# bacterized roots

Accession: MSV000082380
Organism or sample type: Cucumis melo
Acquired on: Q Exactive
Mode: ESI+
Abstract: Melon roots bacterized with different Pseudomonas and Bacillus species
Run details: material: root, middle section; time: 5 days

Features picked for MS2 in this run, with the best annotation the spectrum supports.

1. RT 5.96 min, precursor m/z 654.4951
81.0701:16[C6H9+] 93.0702:13[C7H9+] 95.0856:21[C7H11+] 107.0492:15[C7H7O+] 109.1013:14[C8H13+] 121.0649:90[C8H9O+] 121.1012:14 159.0807:21[C11H11O+] 233.1540:36[C15H21O2+] 271.1695:17[C18H23O2+] 289.1800:50[C18H25O3+] 313.2736:100[C19H37O3+] 363.2173:19 601.4482:13[C37H61O6+ (2 H2O + NH3 lost)]
-> Ion C37H68NO8+, likely [M+NH4]+ of C37H64O8; structure open. Confidence 0.98.

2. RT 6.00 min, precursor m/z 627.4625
79.0546:13[C6H7+] 81.0702:21[C6H9+] 91.0543:15[C7H7+] 93.0701:22[C7H9+] 95.0857:21[C7H11+] 105.0701:12[C8H9+] 107.0856:18[C8H11+] 119.0857:15[C9H11+] 131.0858:14[C10H11+] 133.1012:15[C10H13+] 219.1748:100[C15H23O+] 275.2006:26[C18H27O2+] 335.2585:53[C21H35O3+] 609.4510:28[C39H61O5+ (H2O lost)]
-> Best ion formula, uncertain: C39H63O6+. Confidence 0.76.

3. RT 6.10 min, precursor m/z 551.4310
81.0701:23[C6H9+] 93.0701:29[C7H9+] 95.0491:27[C6H7O+] 95.0857:27[C7H11+] 105.0699:34[C8H9+] 107.0492:19[C7H7O+] 107.0857:19[C8H11+] 161.1325:26[C12H17+] 179.1432:54[C12H19O+] 185.1327:23[C14H17+] 221.1539:100[C14H21O2+] 295.1900:42[C17H27O4+] 313.2732:69[C19H37O3+] 533.4207:91[C33H57O5+ (H2O lost)]
-> Ion formula C33H59O6+; adduct and structure open. Confidence 0.96.

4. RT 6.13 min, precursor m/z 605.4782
81.0701:41[C6H9+] 95.0856:34[C7H11+] 105.0701:30[C8H9+] 109.1012:22[C8H13+] 119.0858:27[C9H11+] 133.1012:24[C10H13+] 145.1010:26[C11H13+] 147.1174:26[C11H15+] 185.1325:13[C14H17+] 257.1909:23[C18H25O+] 275.2000:81[C18H27O2+] 313.2738:100[C19H37O3+] 349.2374:13[C21H33O4+] 587.4656:31[C37H63O5+ (H2O lost)]
-> Ion formula C37H65O6+; adduct and structure open. Confidence 0.92.

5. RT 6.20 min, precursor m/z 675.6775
81.0703:7[C6H9+] 83.0855:8[C6H11+] 95.0855:5[C7H11+] 97.1014:21[C7H13+] 107.0855:6[C8H11+] 111.1172:8[C8H15+] 128.1073:5[C7H14NO+] 135.1172:9[C10H15+] 149.1322:6[C11H17+] 216.2031:5 303.3044:20[C22H39+] 321.3152:32[C22H41O+] 338.3414:100[C22H44NO+] 356.1296:5
-> Ion formula C44H87N2O2+; adduct and structure open. Class: Fatty Acyls. Confidence 0.99.

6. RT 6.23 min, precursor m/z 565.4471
79.0546:21[C6H7+] 81.0702:38[C6H9+] 95.0859:30[C7H11+] 107.0857:22[C8H11+] 109.0649:47[C7H9O+] 119.0857:25[C9H11+] 121.1015:25 125.0595:21[C7H9O2+] 133.1015:29[C10H13+] 179.1432:53[C12H19O+] 235.1694:100[C15H23O2+] 309.2067:41[C18H29O4+] 313.2740:75[C19H37O3+] 547.4370:57[C34H59O5+ (H2O lost)]
-> Best ion formula, uncertain: C34H61O6+. Confidence 0.88.

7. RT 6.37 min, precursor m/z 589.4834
81.0701:36[C6H9+] 93.0700:29[C7H9+] 95.0856:45[C7H11+] 105.0700:35[C8H9+] 119.0857:41[C9H11+] 133.1013:50[C10H13+] 135.1169:23[C10H15+] 147.1169:48[C11H15+] 159.1170:24[C12H15+] 161.1327:34[C12H17+] 241.1953:39[C18H25+] 259.2057:97[C18H27O+] 313.2736:100[C19H37O3+] 333.2426:41[C21H33O3+]
-> Ion C37H65O5+, likely [M+H]+ of C37H64O5; structure open. Confidence 0.92.

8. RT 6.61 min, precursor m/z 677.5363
81.0703:7[C6H9+] 85.0651:7[C5H9O+] 95.0858:10[C7H11+] 137.0600:7[C8H9O2+] 207.1382:10[C13H19O2+] 305.2481:7[C20H33O2+] 313.2736:26[C19H37O3+] 319.2634:13[C21H35O2+] 347.2588:100[C22H35O3+] 365.2701:21[C22H37O4+] 421.2950:23[C25H41O5+] 439.3054:6[C25H43O6+] 659.5261:18[C41H71O6+ (H2O lost)] 677.5385:39[C41H73O7+ precursor]
-> Best ion formula, uncertain: C41H73O7+. Confidence 0.66.

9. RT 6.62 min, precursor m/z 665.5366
81.0702:11[C6H9+] 95.0857:11[C7H11+] 109.0650:9[C7H9O+] 119.0858:8[C9H11+] 163.1126:7[C11H15O+] 165.1277:33[C11H17O+] 177.1276:8[C12H17O+] 289.2525:16[C20H33O+] 313.2737:33[C19H37O3+] 317.2479:100[C21H33O2+] 335.2584:30[C21H35O3+] 391.2849:11[C24H39O4+] 629.5109:8[C40H69O5+ (2 H2O lost)] 647.5269:16[C40H71O6+ (H2O lost)]
-> Best ion formula, uncertain: C40H73O7+. Confidence 0.66.

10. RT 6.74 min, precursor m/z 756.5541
86.0966:11[C5H12N+] 124.9999:6[C2H6O4P+] 184.0735:100[C5H15NO4P+] 599.5025:10[C39H67O4+ (C3H12NO4P lost)]
-> Fragments are those of a phosphatidylcholine. Mass fits PC 34:3, C42H78NO8P, as [M+H]+.

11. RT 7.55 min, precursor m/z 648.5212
81.0702:11[C6H9+] 84.0810:10[C5H10N+] 93.0700:5[C7H9+] 94.0652:10[C6H8N+] 95.0857:10[C7H11+] 107.0857:5[C8H11+] 300.2319:9[C20H30NO+] 313.2739:34[C19H37O3+] 318.2437:9[C20H32NO2+] 392.2804:14[C23H38NO4+] 510.4161:5[C30H56NO5+ (C9H14O lost)] 550.4459:9[C33H60NO5+ (C6H10O lost)] 630.5099:18[C39H68NO5+ (H2O lost)] 648.5206:100[C39H70NO6+ precursor]
-> Best ion formula, uncertain: C39H70NO6+. Confidence 0.85.

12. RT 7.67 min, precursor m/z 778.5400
86.0966:21[C5H12N+] 125.0000:6 146.9820:32[C2H5NaO4P+] 184.0735:100 595.4703:17 719.4622:8[C39H69NaO8P+ (C3H9N lost)] 778.5369:10[C42H78NNaO8P+ precursor]
-> Ion formula C42H78NNaO8P+; adduct and structure open. Confidence 0.97.

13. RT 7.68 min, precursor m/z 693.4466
79.0546:15[C6H7+] 81.0702:16[C6H9+] 83.0858:6[C6H11+] 93.0699:11[C7H9+] 95.0857:24[C7H11+] 97.1016:5[C7H13+] 109.1014:13[C8H13+] 120.9664:41 121.1013:7 135.1159:5 573.4886:32[C35H66NaO4+ (C2HO4P lost)] 578.5153:5 595.4702:100[C37H64NaO4+ (H3PO4 lost)] 693.4481:19[C37H67NaO8P+ precursor]
-> Ion C37H67NaO8P+, likely [M+Na]+ of C37H67O8P; structure open. Class: Glycerophospholipids. Confidence 0.95.

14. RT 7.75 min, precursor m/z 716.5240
79.0543:5[C6H7+] 81.0701:20[C6H9+] 83.0857:10[C6H11+] 85.1013:8[C6H13+] 95.0856:24[C7H11+] 97.1012:6[C7H13+] 109.1013:13[C8H13+] 123.1169:8[C9H15+] 133.1012:5[C10H13+] 575.5032:100[C37H67O4+ (C2H8NO4P lost)]
-> Lipid: PE 34:2 (C39H74NO8P, [M+H]+).
